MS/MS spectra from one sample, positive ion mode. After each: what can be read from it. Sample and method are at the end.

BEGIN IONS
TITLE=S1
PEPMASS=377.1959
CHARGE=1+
377.1953 100 C21H29O6+ (precursor)
81.0705 65 C6H9+
359.1859 64 C21H27O5+ (H2O lost)
331.1905 41 C20H27O4+ (CH2O2 lost)
299.1645 40 C19H23O3+ (C2H6O3 lost)
341.1747 38 C21H25O4+ (2 H2O lost)
171.1167 37 C13H15+
119.0859 36 C9H11+
121.1014 35
133.1014 35
145.1010 35
107.0857 34 C8H11+
313.1797 34 C20H25O3+ (CH2O2 + H2O lost)
93.0704 33 C7H9+
109.0652 32 C7H9O+
159.1169 31
157.1011 30
161.0957 27
105.0702 27 C8H9+
285.1847 27 C19H25O2+ (C2H4O4 lost)
173.0967 26
271.1682 26
131.0858 26 C10H11+
183.1164 26 C14H15+
229.1224 25 C15H17O2+
95.0859 24 C7H11+
187.1115 23 C13H15O+
135.0804 23
END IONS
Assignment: Likely formula C21H28O6 ([M+H]+, ion C21H29O6+). (p = 0.87). RT = 8.1 min

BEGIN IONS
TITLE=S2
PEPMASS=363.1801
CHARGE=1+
363.1795 100 C20H27O6+ (precursor)
345.1696 80 C20H25O5+ (H2O lost)
299.1641 65 C19H23O3+ (CH2O2 + H2O lost)
317.1752 44 C19H25O4+ (CH2O2 lost)
285.1490 43 C18H21O3+ (C2H6O3 lost)
157.1016 43
257.1534 42 C17H21O2+
327.1585 42
133.1012 41
145.1013 37
159.1168 37
243.1375 36
345.2068 36
271.1694 35 C18H23O2+ (C2H4O4 lost)
119.0857 35 C9H11+
171.1167 35 C13H15+
281.1536 35 C19H21O2+ (CH6O4 lost)
107.0860 34 C8H11+
147.0804 34 C10H11O+
173.0962 33
303.1595 32 C18H23O4+ (C2H4O2 lost)
211.1476 32
105.0702 32 C8H9+
123.0807 31 C8H11O+
327.1957 30
225.1283 28 C16H17O+
109.0649 28 C7H9O+
197.1324 28 C15H17+
END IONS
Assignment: Composition C20H27O6+; not identified further. (p = 1.00). RT = 8.1 min

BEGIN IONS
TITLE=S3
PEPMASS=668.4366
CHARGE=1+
668.4368 100 C36H62NO10+ (precursor)
155.1067 29 C9H15O2+
88.0398 22 C3H6NO2+
650.4263 20 C36H60NO9+ (H2O lost)
161.0960 14
111.0808 13 C7H11O+
121.1013 11
137.0962 11 C9H13O+
119.0858 9 C9H11+
298.2010 8
95.0496 7 C6H7O+
107.0860 7 C8H11+
280.1909 6 C16H26NO3+
95.0860 6 C7H11+
93.0704 6 C7H9+
179.1065 6 C11H15O2+
121.0649 6 C8H9O+
85.0654 5 C5H9O+
354.2642 5 C20H36NO4+
175.1481 5 C13H19+
261.1486 5 C16H21O3+
203.1064 5 C13H15O2+
101.0600 5 C5H9O2+
167.1070 5 C10H15O2+
133.1015 5
211.1319 5
165.0910 5 C10H13O2+
109.1016 5 C8H13+
END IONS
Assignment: Composition C36H62NO10+; not identified further. (p = 0.97). RT = 8.1 min

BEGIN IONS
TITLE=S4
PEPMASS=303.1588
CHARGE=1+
303.1588 100 C18H23O4+ (precursor)
257.1536 31 C17H21O2+ (CH2O2 lost)
285.1484 27 C18H21O3+ (H2O lost)
243.1380 19 C16H19O2+ (C2H4O2 lost)
173.1324 16 C13H17+
197.1323 15 C15H17+
157.1010 15
285.1848 15
173.0961 14
225.1275 13 C16H17O+ (C2H6O3 lost)
239.1430 13 C17H19O+ (CH2O2 + H2O lost)
171.1167 13 C13H15+
119.0856 13 C9H11+
201.0907 13 C13H13O2+
145.1012 13
183.1168 12 C14H15+
211.1483 12 C16H19+ (C2H4O4 lost)
159.1167 12
187.1115 11 C13H15O+
131.0857 11 C10H11+
95.0859 10 C7H11+
81.0703 10 C6H9+
215.1433 10 C15H19O+ (C3H4O3 lost)
229.1583 10 C16H21O+ (C2H2O3 lost)
133.1012 10
93.0705 10 C7H9+
161.0961 10
185.1318 10
END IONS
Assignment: Composition C18H23O4+; not identified further. (p = 1.00). RT = 8.1 min

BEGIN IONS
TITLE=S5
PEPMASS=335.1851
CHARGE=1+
317.1753 100 C19H25O4+ (H2O lost)
335.1852 99 C19H27O5+ (precursor)
271.1696 62 C18H23O2+ (CH2O2 + H2O lost)
289.1801 50 C18H25O3+ (CH2O2 lost)
257.1541 49 C17H21O2+ (C2H6O3 lost)
171.1168 48 C13H15+
107.0857 48 C8H11+
299.1644 45 C19H23O3+ (2 H2O lost)
119.0856 44 C9H11+
145.1012 43
159.1168 43
157.1008 41
121.1012 39
135.0806 39
185.1326 38 C14H17+
243.1376 37 C16H19O2+ (C3H8O3 lost)
173.0961 36
93.0703 36 C7H9+
95.0860 35 C7H11+
133.1013 34
173.1327 33 C13H17+
215.1427 33 C15H19O+
201.1271 33 C14H17O+
161.0961 33
131.0857 32 C10H11+
197.1327 32 C15H17+
187.1111 32
105.0703 32 C8H9+
END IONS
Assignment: Composition C19H27O5+; not identified further. (p = 1.00). RT = 8.1 min

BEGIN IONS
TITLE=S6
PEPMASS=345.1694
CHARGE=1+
345.1686 100 C20H25O5+ (precursor)
135.0805 86
327.1592 42 C20H23O4+ (H2O lost)
299.1643 31 C19H23O3+ (CH2O2 lost)
234.1124 29
185.0961 29 C13H13O+
186.0996 29
119.0859 24 C9H11+
239.1432 22 C17H19O+
327.1956 22
157.1012 22
281.1539 22 C19H21O2+ (CH2O2 + H2O lost)
285.1484 22 C18H21O3+ (C2H4O2 lost)
161.0956 21
173.0960 21
253.1584 21 C18H21O+ (C2H4O4 lost)
133.1011 21
95.0861 20 C7H11+
159.1170 20
197.1325 19 C15H17+
145.1011 19
107.0860 18 C8H11+
183.1171 18 C14H15+
211.1122 18 C15H15O+
93.0704 18 C7H9+
105.0704 17 C8H9+
149.0601 17 C9H9O2+
171.1166 17 C13H15+
END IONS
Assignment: Composition C20H25O5+; not identified further. (p = 1.00). RT = 8.1 min

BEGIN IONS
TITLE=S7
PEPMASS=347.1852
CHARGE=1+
347.1848 100 C20H27O5+ (precursor)
329.1748 58 C20H25O4+ (H2O lost)
301.1798 45 C19H25O3+ (CH2O2 lost)
311.1640 38 C20H23O3+ (2 H2O lost)
283.1691 36 C19H23O2+ (CH2O2 + H2O lost)
269.1534 26 C18H21O2+ (C2H6O3 lost)
93.0703 25 C7H9+
287.1638 25
157.1012 24
171.1169 24 C13H15+
159.1168 22
255.1382 22 C17H19O2+ (C3H8O3 lost)
119.0856 22 C9H11+
223.1484 22 C17H19+
107.0859 22 C8H11+
105.0703 21 C8H9+
133.1014 20
95.0861 20 C7H11+
329.1376 20
121.1015 20
145.1009 20
199.1122 19 C14H15O+
213.1273 18 C15H17O+
211.1120 18 C15H15O+
161.0959 18
187.1119 18 C13H15O+
227.1436 17 C16H19O+
185.1324 17 C14H17+
END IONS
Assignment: Composition C20H27O5+; not identified further. (p = 1.00). RT = 8.1 min

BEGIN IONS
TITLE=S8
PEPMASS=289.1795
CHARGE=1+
289.1800 100 C18H25O3+ (precursor)
271.1694 36 C18H23O2+ (H2O lost)
243.1376 22 C16H19O2+ (C2H6O lost)
229.1584 21 C16H21O+ (C2H4O2 lost)
243.1741 21 C17H23O+ (CH2O2 lost)
271.1335 20
135.0805 20
121.1013 20
187.1117 18 C13H15O+
145.1012 17
171.1168 17 C13H15+
229.1222 17 C15H17O2+ (C3H8O lost)
119.0856 16 C9H11+
149.0962 15 C10H13O+
183.1168 14 C14H15+
231.1380 14 C15H19O2+ (C3H6O lost)
133.1013 14
159.1171 14
157.1009 13
109.0651 13 C7H9O+
105.0703 13 C8H9+
185.1328 12 C14H17+
215.1065 12 C14H15O2+ (C4H10O lost)
107.0859 12 C8H11+
173.0961 12
213.1272 12 C15H17O+ (C3H8O2 lost)
123.0807 11 C8H11O+
197.1327 11 C15H17+ (C3H8O3 lost)
END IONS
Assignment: Composition C18H25O3+; not identified further. (p = 0.96). RT = 8.2 min

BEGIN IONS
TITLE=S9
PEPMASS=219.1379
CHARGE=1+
219.1375 100 C14H19O2+ (precursor)
191.1431 71 C13H19O+ (CO lost)
145.1011 51
173.1324 44 C13H17+ (CH2O2 lost)
159.1167 40
159.0804 36 C11H11O+ (C3H8O lost)
201.1270 35 C14H17O+ (H2O lost)
105.0702 33 C8H9+
131.0857 29 C10H11+ (C4H8O2 lost)
173.0959 27
119.0857 23 C9H11+
177.0910 22 C11H13O2+ (C3H6 lost)
201.0905 20
121.1015 20
107.0859 19 C8H11+
149.0960 19 C10H13O+ (C4H6O lost)
133.1012 17
117.0702 16 C9H9+
135.0804 16
177.1270 16 C12H17O+ (C2H2O lost)
93.0702 14 C7H9+
91.0546 14 C7H7+
149.0599 13 C9H9O2+ (C5H10 lost)
163.0751 13 C10H11O2+ (C4H8 lost)
191.1067 13 C12H15O2+ (C2H4 lost)
157.1012 11
79.0547 10 C6H7+
187.1113 10 C13H15O+ (CH4O lost)
END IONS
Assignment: Composition C14H19O2+; not identified further. (p = 1.00). RT = 8.2 min

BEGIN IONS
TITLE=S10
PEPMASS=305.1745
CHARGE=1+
305.1746 100 C18H25O4+ (precursor)
287.1640 49 C18H23O3+ (H2O lost)
259.1691 30 C17H23O2+ (CH2O2 lost)
245.1535 24 C16H21O2+ (C2H4O2 lost)
171.1167 21 C13H15+
159.1169 21
241.1585 20 C17H21O+ (CH2O2 + H2O lost)
145.1012 18
157.1011 18
119.0857 17 C9H11+
133.1012 16
199.1482 16 C15H19+
161.0962 15
107.0858 15 C8H11+
227.1425 15
187.1116 15 C13H15O+
203.1066 14 C13H15O2+
185.1321 14 C14H17+
269.1532 14
121.1015 14
199.1116 14 C14H15O+
109.0651 14 C7H9O+
245.1168 13
259.1326 13 C16H19O3+ (C2H6O lost)
143.0852 12 C11H11+
173.1326 12 C13H17+
131.0857 12 C10H11+
185.0961 12 C13H13O+
END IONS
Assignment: Composition C18H25O4+; not identified further. (p = 1.00). RT = 8.2 min

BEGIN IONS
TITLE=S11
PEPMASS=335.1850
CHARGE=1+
335.1850 100 C19H27O5+ (precursor)
271.1694 66 C18H23O2+ (CH2O2 + H2O lost)
317.1748 61 C19H25O4+ (H2O lost)
289.1796 49 C18H25O3+ (CH2O2 lost)
119.0858 48 C9H11+
137.0598 40 C8H9O2+
299.1641 37 C19H23O3+ (2 H2O lost)
257.1535 37 C17H21O2+ (C2H6O3 lost)
109.0651 33 C7H9O+
171.1168 33 C13H15+
133.1012 32
159.1165 31
145.1012 31
229.1222 30 C15H17O2+
93.0703 30 C7H9+
157.1013 29
317.1384 28
107.0858 28 C8H11+
243.1379 28 C16H19O2+ (C3H8O3 lost)
121.1014 28
229.1579 27
275.1643 27 C17H23O3+ (C2H4O2 lost)
109.1012 27 C8H13+
131.0855 26 C10H11+
173.1322 26 C13H17+
317.2113 25
175.1120 25 C12H15O+
191.1063 25 C12H15O2+
END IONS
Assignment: Composition C19H27O5+; not identified further. (p = 1.00). RT = 8.2 min

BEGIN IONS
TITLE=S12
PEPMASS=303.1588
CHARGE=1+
303.1595 100 C18H23O4+ (precursor)
285.1488 46 C18H21O3+ (H2O lost)
257.1535 39 C17H21O2+ (CH2O2 lost)
243.1376 33 C16H19O2+ (C2H4O2 lost)
197.1327 25 C15H17+
119.0857 23 C9H11+
171.1166 23 C13H15+
145.1013 22
285.1849 21
211.1481 20 C16H19+ (C2H4O4 lost)
95.0859 20 C7H11+
157.1012 20
133.1011 20
173.0961 20
183.1167 18 C14H15+
239.1434 18 C17H19O+ (CH2O2 + H2O lost)
105.0702 17 C8H9+
159.1170 17
107.0856 17 C8H11+
169.1010 17 C13H13+
109.0650 16 C7H9O+
187.1114 16 C13H15O+
201.1272 16 C14H17O+
173.1324 15 C13H17+
215.1067 15 C14H15O2+ (C4H8O2 lost)
225.1276 15 C16H17O+ (C2H6O3 lost)
135.0803 15
175.1118 14 C12H15O+
END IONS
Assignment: Composition C18H23O4+; not identified further. (p = 1.00). RT = 8.2 min

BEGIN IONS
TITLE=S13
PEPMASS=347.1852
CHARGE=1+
347.1851 100 C20H27O5+ (precursor)
329.1751 64 C20H25O4+ (H2O lost)
301.1802 52 C19H25O3+ (CH2O2 lost)
153.0909 40 C9H13O2+
283.1699 39 C19H23O2+ (CH2O2 + H2O lost)
285.1488 34 C18H21O3+ (C2H6O2 lost)
119.0857 34 C9H11+
105.0702 33 C8H9+
157.1010 31
145.1014 30
311.1642 30 C20H23O3+ (2 H2O lost)
133.0649 29 C9H9O+
107.0860 28 C8H11+
133.1012 27
93.0704 27 C7H9+
269.1538 25 C18H21O2+ (C2H6O3 lost)
135.0805 25
109.0653 24 C7H9O+
171.1166 24 C13H15+
287.1649 24 C18H23O3+ (C2H4O2 lost)
217.1223 23 C14H17O2+
159.1167 23
123.0805 23 C8H11O+
183.1171 22 C14H15+
329.1375 22
227.1427 21 C16H19O+
95.0861 21 C7H11+
241.1590 21 C17H21O+
END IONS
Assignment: Composition C20H27O5+; not identified further. (p = 1.00). RT = 8.2 min

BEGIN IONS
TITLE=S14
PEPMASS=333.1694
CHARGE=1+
333.1691 100 C19H25O5+ (precursor)
315.1592 73 C19H23O4+ (H2O lost)
315.1959 63
287.1644 51 C18H23O3+ (CH2O2 lost)
159.1169 40
107.0858 40 C8H11+
121.1014 40
269.1539 39 C18H21O2+ (CH2O2 + H2O lost)
171.1170 39 C13H15+
119.0856 38 C9H11+
297.1852 38
273.1487 38 C17H21O3+ (C2H4O2 lost)
133.1013 36
105.0701 36 C8H9+
145.1012 36
95.0860 35 C7H11+
227.1427 34 C16H19O+
185.1324 34 C14H17+
213.1271 33 C15H17O+
143.0854 32 C11H11+
173.0964 31
157.1011 31
255.1378 30 C17H19O2+ (C2H6O3 lost)
161.0961 30
93.0704 30 C7H9+
241.1584 29 C17H21O+ (C2H4O4 lost)
109.0651 28 C7H9O+
81.0704 28 C6H9+
END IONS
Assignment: Composition C19H25O5+; not identified further. (p = 1.00). RT = 8.3 min

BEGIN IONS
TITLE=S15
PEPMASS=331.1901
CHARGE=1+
331.1904 100 C20H27O4+ (precursor)
313.1800 71 C20H25O3+ (H2O lost)
149.0961 45 C10H13O+
285.1849 41 C19H25O2+ (CH2O2 lost)
313.1438 29
119.0858 28 C9H11+
133.1012 27
107.0859 26 C8H11+
157.1009 25
225.1277 24 C16H17O+
197.1323 23 C15H17+
105.0704 23 C8H9+
171.1168 22 C13H15+
183.1170 22 C14H15+
159.1167 21
229.1231 21 C15H17O2+
121.1013 21
271.1686 21
95.0859 21 C7H11+
285.1493 21 C18H21O3+ (C2H6O lost)
145.1014 20
295.1690 20
173.0961 20
267.1740 19
239.1069 19
211.1121 19 C15H15O+
147.0804 19 C10H11O+
239.1431 18 C17H19O+ (C3H8O3 lost)
END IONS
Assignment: Composition C20H27O4+; not identified further. (p = 0.99). RT = 8.3 min

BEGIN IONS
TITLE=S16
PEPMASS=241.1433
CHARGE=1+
121.1013 100
135.1168 97 C10H15+
241.1429 54 C13H21O4+ (precursor)
163.1116 50 C11H15O+ (C2H6O3 lost)
205.1222 49 C13H17O2+ (2 H2O lost)
125.0962 37 C8H13O+
107.0859 35 C8H11+
223.1326 33 C13H19O3+ (H2O lost)
181.1222 32 C11H17O2+ (C2H4O2 lost)
177.1273 23 C12H17O+ (CH2O2 + H2O lost)
145.1011 18
119.0857 18 C9H11+
159.1167 15
123.0805 14 C8H11O+
93.0703 12 C7H9+
95.0860 12 C7H11+
153.1273 11 C10H17O+ (C3H4O3 lost)
165.0910 11 C10H13O2+ (C3H8O2 lost)
133.1012 10
109.1015 9 C8H13+
161.0960 8
195.1377 8 C12H19O2+ (CH2O2 lost)
167.0703 7 C9H11O3+ (C4H10O lost)
105.0702 7 C8H9+
169.0859 6 C9H13O3+ (C4H8O lost)
179.1065 6 C11H15O2+ (C2H6O2 lost)
81.0705 6 C6H9+
135.0808 6
END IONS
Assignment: Likely formula C13H20O4 ([M+H]+, ion C13H21O4+). (p = 0.96). RT = 8.3 min

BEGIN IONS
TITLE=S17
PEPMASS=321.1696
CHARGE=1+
321.1701 100 C18H25O5+ (precursor)
303.1590 98 C18H23O4+ (H2O lost)
279.0951 96
303.1954 73
107.0858 66 C8H11+
257.1538 65 C17H21O2+ (CH2O2 + H2O lost)
275.1643 62 C17H23O3+ (CH2O2 lost)
261.1487 59 C16H21O3+ (C2H4O2 lost)
119.0857 56 C9H11+
243.1381 55 C16H19O2+ (C2H6O3 lost)
145.1013 55
133.1015 50
201.1273 49 C14H17O+
159.1168 49
173.1328 49 C13H17+
121.1014 48
215.1423 45
187.1118 43 C13H15O+
105.0703 42 C8H9+
157.1014 41
83.0498 41 C5H7O+
95.0859 41 C7H11+
229.1225 40 C15H17O2+ (C3H8O3 lost)
285.1485 40 C18H21O3+ (2 H2O lost)
173.0961 40
147.1167 39 C11H15+
171.1166 39 C13H15+
161.0960 39
END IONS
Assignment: Likely formula C18H24O5 ([M+H]+, ion C18H25O5+). (p = 0.90). RT = 8.3 min

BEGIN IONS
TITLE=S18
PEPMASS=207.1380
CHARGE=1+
207.1378 100 C13H19O2+ (precursor)
151.1118 47 C10H15O+ (C3H4O lost)
147.1168 26 C11H15+ (C2H4O2 lost)
189.1274 24 C13H17O+ (H2O lost)
93.0704 23 C7H9+
123.0806 22 C8H11O+ (C5H8O lost)
119.0858 20 C9H11+ (C4H8O2 lost)
133.1012 20
95.0859 18 C7H11+
161.1324 16 C12H17+ (CH2O2 lost)
165.1272 15 C11H17O+ (C2H2O lost)
147.0804 14 C10H11O+ (C3H8O lost)
107.0860 14 C8H11+
105.0702 12 C8H9+
111.0806 12 C7H11O+ (C6H8O lost)
161.0959 11
149.0962 9 C10H13O+ (C3H6O lost)
121.1013 9
137.0960 8 C9H13O+ (C4H6O lost)
139.0754 7 C8H11O2+ (C5H8 lost)
189.0903 7
109.0652 7 C7H9O+ (C6H10O lost)
165.0916 7 C10H13O2+ (C3H6 lost)
91.0546 7 C7H7+
81.0704 7 C6H9+
123.1169 6 C9H15+ (C4H4O2 lost)
109.1013 6 C8H13+ (C5H6O2 lost)
179.1428 5 C12H19O+ (CO lost)
END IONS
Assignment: Composition C13H19O2+; not identified further. (p = 1.00). RT = 8.3 min

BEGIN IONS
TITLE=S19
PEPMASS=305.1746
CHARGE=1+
305.1748 100 C18H25O4+ (precursor)
287.1643 63 C18H23O3+ (H2O lost)
171.1168 40 C13H15+
159.1169 38
259.1694 38 C17H23O2+ (CH2O2 lost)
287.1284 38
245.1537 34 C16H21O2+ (C2H4O2 lost)
119.0858 33 C9H11+
157.1012 32
145.1011 30
133.1012 28
109.0653 26 C7H9O+
185.1324 26 C14H17+
199.1119 25 C14H15O+
227.1425 24
213.1272 24 C15H17O+ (C3H8O3 lost)
107.0859 24 C8H11+
241.1583 23
269.1539 21 C18H21O2+ (2 H2O lost)
131.0858 21 C10H11+
161.0962 21
95.0861 20 C7H11+
245.1168 20
203.1066 19 C13H15O2+
199.1480 19 C15H19+
227.1070 19 C15H15O2+ (C3H10O2 lost)
231.1383 19 C15H19O2+ (C3H6O2 lost)
105.0703 19 C8H9+
END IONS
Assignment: Composition C18H25O4+; not identified further. (p = 1.00). RT = 8.3 min

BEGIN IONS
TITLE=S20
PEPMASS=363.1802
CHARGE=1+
363.1798 100 C20H27O6+ (precursor)
345.1698 59 C20H25O5+ (H2O lost)
327.1594 46 C20H23O4+ (2 H2O lost)
299.1647 43 C19H23O3+ (CH2O2 + H2O lost)
95.0861 39 C7H11+
285.1488 39 C18H21O3+ (C2H6O3 lost)
345.2066 37
119.0858 36 C9H11+
257.1531 36
157.1013 36
171.1166 34 C13H15+
145.1013 33
107.0859 33 C8H11+
121.1014 33
317.1750 32 C19H25O4+ (CH2O2 lost)
281.1541 31 C19H21O2+ (CH6O4 lost)
271.1695 29 C18H23O2+ (C2H4O4 lost)
133.1014 29
187.1118 29 C13H15O+
109.0650 28 C7H9O+
239.1436 27 C17H19O+
327.1957 27
328.1640 26
159.1169 26
93.0701 26 C7H9+
105.0705 26 C8H9+
81.0705 26 C6H9+
197.1327 25 C15H17+
END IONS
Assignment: Likely formula C20H26O6 ([M+H]+, ion C20H27O6+). (p = 0.91). RT = 8.3 min

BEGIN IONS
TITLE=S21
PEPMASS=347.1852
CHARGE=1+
347.1852 100 C20H27O5+ (precursor)
329.1748 47 C20H25O4+ (H2O lost)
283.1695 44 C19H23O2+ (CH2O2 + H2O lost)
301.1800 30 C19H25O3+ (CH2O2 lost)
311.1643 27 C20H23O3+ (2 H2O lost)
269.1537 26 C18H21O2+ (C2H6O3 lost)
107.0859 25 C8H11+
119.0858 22 C9H11+
157.1010 21
171.1167 21 C13H15+
287.1648 21 C18H23O3+ (C2H4O2 lost)
159.1167 21
145.1012 20
228.2230 20
133.1012 20
165.0548 20 C9H9O3+
109.0651 19 C7H9O+
255.1741 19 C18H23O+ (C2H4O4 lost)
105.0702 19 C8H9+
213.1272 18 C15H17O+
93.0704 18 C7H9+
255.1380 17 C17H19O2+ (C3H8O3 lost)
81.0706 17 C6H9+
227.1073 17 C15H15O2+
183.1162 17
161.0960 16
109.1014 16 C8H13+
209.1327 16 C16H17+
END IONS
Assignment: Composition C20H27O5+; not identified further. (p = 0.99). RT = 8.4 min

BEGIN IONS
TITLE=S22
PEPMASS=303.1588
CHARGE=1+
303.1588 100 C18H23O4+ (precursor)
285.1483 45 C18H21O3+ (H2O lost)
257.1533 41 C17H21O2+ (CH2O2 lost)
243.1377 34 C16H19O2+ (C2H4O2 lost)
133.1011 29
285.1846 28
157.1013 25
197.1328 21 C15H17+
159.1171 20
119.0858 20 C9H11+
171.1168 20 C13H15+
145.1011 20
107.0859 19 C8H11+
225.1275 18 C16H17O+ (C2H6O3 lost)
173.0960 17
187.1120 17 C13H15O+
211.1478 17 C16H19+ (C2H4O4 lost)
239.1432 16 C17H19O+ (CH2O2 + H2O lost)
183.1165 16 C14H15+
105.0703 16 C8H9+
109.0651 15 C7H9O+
149.0961 15 C10H13O+
147.0806 15 C10H11O+
93.0704 14 C7H9+
203.1066 14 C13H15O2+
95.0860 14 C7H11+
143.0855 14 C11H11+
201.0911 14 C13H13O2+
END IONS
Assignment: Composition C18H23O4+; not identified further. (p = 1.00). RT = 8.4 min

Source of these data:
Source given for the study: environmental samples
MS platform: Q Exactive
Preparation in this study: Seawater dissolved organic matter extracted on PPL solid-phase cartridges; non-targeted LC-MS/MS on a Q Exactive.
Extract: PPL solid-phase extraction
Setting: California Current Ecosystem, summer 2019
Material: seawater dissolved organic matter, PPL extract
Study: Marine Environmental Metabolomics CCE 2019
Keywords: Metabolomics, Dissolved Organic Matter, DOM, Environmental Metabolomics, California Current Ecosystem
